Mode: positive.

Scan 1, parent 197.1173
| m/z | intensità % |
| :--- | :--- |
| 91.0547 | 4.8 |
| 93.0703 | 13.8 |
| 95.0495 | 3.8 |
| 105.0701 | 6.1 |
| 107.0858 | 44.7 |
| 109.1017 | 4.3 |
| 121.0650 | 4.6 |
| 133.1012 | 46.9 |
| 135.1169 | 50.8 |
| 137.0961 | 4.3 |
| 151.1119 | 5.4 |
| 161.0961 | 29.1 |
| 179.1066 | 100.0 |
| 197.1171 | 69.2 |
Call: [M+H]+ of Loliolide (C11H16O3); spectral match. CC1(C)CC(O)CC2(C)OC(=O)C=C12 No standard was run, so an isomer is possible. Compound class: Organoheterocyclic compounds > Benzofurans. Retention 5.7 min.
Fragment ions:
- 91.0547 C7H7+ loss of C4H10O3
- 93.0703 C7H9+ loss of C4H8O3
- 95.0495 C6H7O+ loss of C5H10O2
- 105.0701 C8H9+ loss of C3H8O3
- 107.0858 C8H11+ loss of C3H6O3
- 109.1017 C8H13+ loss of C3H4O3
- 121.0650 C8H9O+ loss of C3H8O2
- 133.1012 C10H13+ loss of CH2O2 + H2O
- 135.1169 C10H15+ loss of CH2O3
- 137.0961 C9H13O+ loss of C2H4O2
- 151.1119 C10H15O+ loss of CH2O2
- 161.0961 C11H13O+ loss of 2 H2O
- 179.1066 C11H15O2+ loss of H2O
- 197.1171 C11H17O3+ (precursor)

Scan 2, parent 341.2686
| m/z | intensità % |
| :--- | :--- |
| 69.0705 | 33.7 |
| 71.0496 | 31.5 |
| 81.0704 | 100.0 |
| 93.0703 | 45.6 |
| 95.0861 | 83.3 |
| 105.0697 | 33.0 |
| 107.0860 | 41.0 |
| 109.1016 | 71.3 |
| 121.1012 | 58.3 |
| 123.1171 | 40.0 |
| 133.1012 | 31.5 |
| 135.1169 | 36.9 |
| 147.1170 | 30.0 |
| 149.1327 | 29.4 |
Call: Ion formula C20H37O4+; adduct and structure open. Confidence 1.00. Retention 5.8 min.
Fragment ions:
- 69.0705 C5H9+
- 71.0496 C4H7O+
- 81.0704 C6H9+
- 93.0703 C7H9+
- 95.0861 C7H11+
- 105.0697 C8H9+
- 107.0860 C8H11+
- 109.1016 C8H13+
- 121.1012 C9H13+
- 123.1171 C9H15+
- 133.1012 C10H13+
- 135.1169 C10H15+
- 147.1170 C11H15+ loss of C9H22O4
- 149.1327 C11H17+ loss of C9H20O4

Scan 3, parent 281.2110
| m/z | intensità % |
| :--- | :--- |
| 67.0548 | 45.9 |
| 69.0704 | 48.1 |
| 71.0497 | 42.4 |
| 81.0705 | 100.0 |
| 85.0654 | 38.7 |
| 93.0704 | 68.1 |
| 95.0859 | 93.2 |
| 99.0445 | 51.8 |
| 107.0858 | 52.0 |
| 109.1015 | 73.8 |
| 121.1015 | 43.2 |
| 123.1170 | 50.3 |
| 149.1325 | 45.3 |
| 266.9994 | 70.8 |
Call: Ion C17H29O3+, likely [M+H]+ of C17H28O3; structure open. Confidence 0.80. Retention 5.7 min.
Fragment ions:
- 67.0548 C5H7+
- 69.0704 C5H9+
- 71.0497 C4H7O+
- 81.0705 C6H9+
- 85.0654 C5H9O+ loss of C12H20O2
- 93.0704 C7H9+ loss of C10H20O3
- 95.0859 C7H11+ loss of C10H18O3
- 99.0445 C5H7O2+ loss of C12H22O
- 107.0858 C8H11+ loss of C9H18O3
- 109.1015 C8H13+ loss of C9H16O3
- 121.1015 C9H13+ loss of C8H16O3
- 123.1170 C9H15+ loss of C8H14O3
- 149.1325 C11H17+ loss of C6H12O3

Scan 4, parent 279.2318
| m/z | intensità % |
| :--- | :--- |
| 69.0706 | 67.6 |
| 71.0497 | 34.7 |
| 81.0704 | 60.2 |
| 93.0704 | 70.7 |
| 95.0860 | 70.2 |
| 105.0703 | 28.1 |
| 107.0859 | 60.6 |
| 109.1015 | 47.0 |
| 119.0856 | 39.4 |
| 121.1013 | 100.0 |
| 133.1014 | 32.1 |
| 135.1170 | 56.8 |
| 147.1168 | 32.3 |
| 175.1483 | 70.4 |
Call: Ion formula C18H31O2+; adduct and structure open. Likely class: Fatty Acyls. Confidence 1.00. Retention 5.8 min.
Fragment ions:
- 69.0706 C5H9+
- 71.0497 C4H7O+
- 81.0704 C6H9+ loss of C12H22O2
- 93.0704 C7H9+ loss of C11H22O2
- 95.0860 C7H11+ loss of C11H20O2
- 105.0703 C8H9+ loss of C10H22O2
- 107.0859 C8H11+ loss of C10H20O2
- 109.1015 C8H13+ loss of C10H18O2
- 119.0856 C9H11+ loss of C9H20O2
- 121.1013 C9H13+ loss of C9H18O2
- 133.1014 C10H13+ loss of C8H18O2
- 135.1170 C10H15+ loss of C8H16O2
- 147.1168 C11H15+ loss of C7H16O2
- 175.1483 C13H19+ loss of C5H12O2

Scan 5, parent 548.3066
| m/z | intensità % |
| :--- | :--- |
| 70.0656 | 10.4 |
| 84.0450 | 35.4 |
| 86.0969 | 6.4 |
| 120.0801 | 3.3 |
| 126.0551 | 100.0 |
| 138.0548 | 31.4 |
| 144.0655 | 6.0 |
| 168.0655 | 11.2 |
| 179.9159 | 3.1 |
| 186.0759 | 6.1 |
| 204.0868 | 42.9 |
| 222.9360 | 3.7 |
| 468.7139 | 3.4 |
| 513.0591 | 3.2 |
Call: Ion formula C26H46NO11+; adduct and structure open. Likely class: Organooxygen compounds. Confidence 0.98. Retention 5.8 min.
Fragment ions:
- 70.0656 C4H8N+
- 84.0450 C4H6NO+
- 86.0969 C5H12N+
- 126.0551 C6H8NO2+
- 138.0548 C7H8NO2+
- 144.0655 C6H10NO3+
- 168.0655 C8H10NO3+
- 186.0759 C8H12NO4+
- 204.0868 C8H14NO5+

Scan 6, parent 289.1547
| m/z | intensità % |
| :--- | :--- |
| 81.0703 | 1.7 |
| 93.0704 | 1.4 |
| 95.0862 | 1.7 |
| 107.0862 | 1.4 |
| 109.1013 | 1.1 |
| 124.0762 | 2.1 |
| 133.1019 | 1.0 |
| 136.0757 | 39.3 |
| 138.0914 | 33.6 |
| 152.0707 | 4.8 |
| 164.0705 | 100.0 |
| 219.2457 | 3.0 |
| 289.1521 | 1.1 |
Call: Ion formula C16H21N2O3+; adduct and structure open. Confidence 1.00. Retention 5.7 min.
Fragment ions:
- 136.0757 C8H10NO+ loss of C8H11NO2
- 138.0914 C8H12NO+ loss of C8H9NO2
- 152.0707 C8H10NO2+ loss of C8H11NO
- 164.0705 C9H10NO2+ loss of C7H11NO
- 289.1521 C16H21N2O3+ (precursor)

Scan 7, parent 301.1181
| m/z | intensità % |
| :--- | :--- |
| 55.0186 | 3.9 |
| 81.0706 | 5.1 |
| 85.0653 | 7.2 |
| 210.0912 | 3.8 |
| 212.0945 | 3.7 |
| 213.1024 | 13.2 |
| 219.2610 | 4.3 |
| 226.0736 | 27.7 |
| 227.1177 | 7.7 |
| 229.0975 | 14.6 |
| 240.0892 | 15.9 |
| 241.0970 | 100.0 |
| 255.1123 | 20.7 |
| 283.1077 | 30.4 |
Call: Ion C16H17N2O4+, likely [M+H]+ of C16H16N2O4; structure open. Confidence 0.89. Retention 5.8 min.
Possible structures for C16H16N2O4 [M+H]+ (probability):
- C=CC1=C(C)C(=CC2=NC(=O)C(CCC(=O)O)=C2C)NC1=O, p=0.14
- something else, p=0.86
Fragment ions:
- 81.0706 C6H9+
- 85.0653 C5H9O+
- 213.1024 C13H13N2O+ loss of C3H4O3
- 226.0736 C13H10N2O2+•
- 227.1177 C14H15N2O+ loss of C2H2O3
- 229.0975 C13H13N2O2+ loss of C3H4O2
- 240.0892 C14H12N2O2+•
- 241.0970 C14H13N2O2+ loss of C2H4O2
- 283.1077 C16H15N2O3+ loss of H2O

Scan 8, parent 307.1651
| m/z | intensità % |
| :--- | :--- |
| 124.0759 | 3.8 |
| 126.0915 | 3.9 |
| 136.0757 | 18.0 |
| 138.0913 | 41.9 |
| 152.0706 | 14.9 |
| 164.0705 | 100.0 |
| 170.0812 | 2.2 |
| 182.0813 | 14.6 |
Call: Ion formula C16H23N2O4+; adduct and structure open. Confidence 0.99. Retention 5.7 min.
Fragment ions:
- 136.0757 C8H10NO+ loss of C8H13NO3
- 138.0913 C8H12NO+ loss of C8H11NO3
- 152.0706 C8H10NO2+ loss of C8H13NO2
- 164.0705 C9H10NO2+ loss of C7H13NO2
- 182.0813 C9H12NO3+ loss of C7H11NO

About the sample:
Organism: Calothrix sp. PCC 6303
Instrument: Q Exactive HF
Setting: shaking flask culture
Material: culture supernatant
Extract: solid phase extraction
Study: Non-targeted metabolomics with extracts of 20 cyanobacterial strains - contribution to microbeMASST
MassIVE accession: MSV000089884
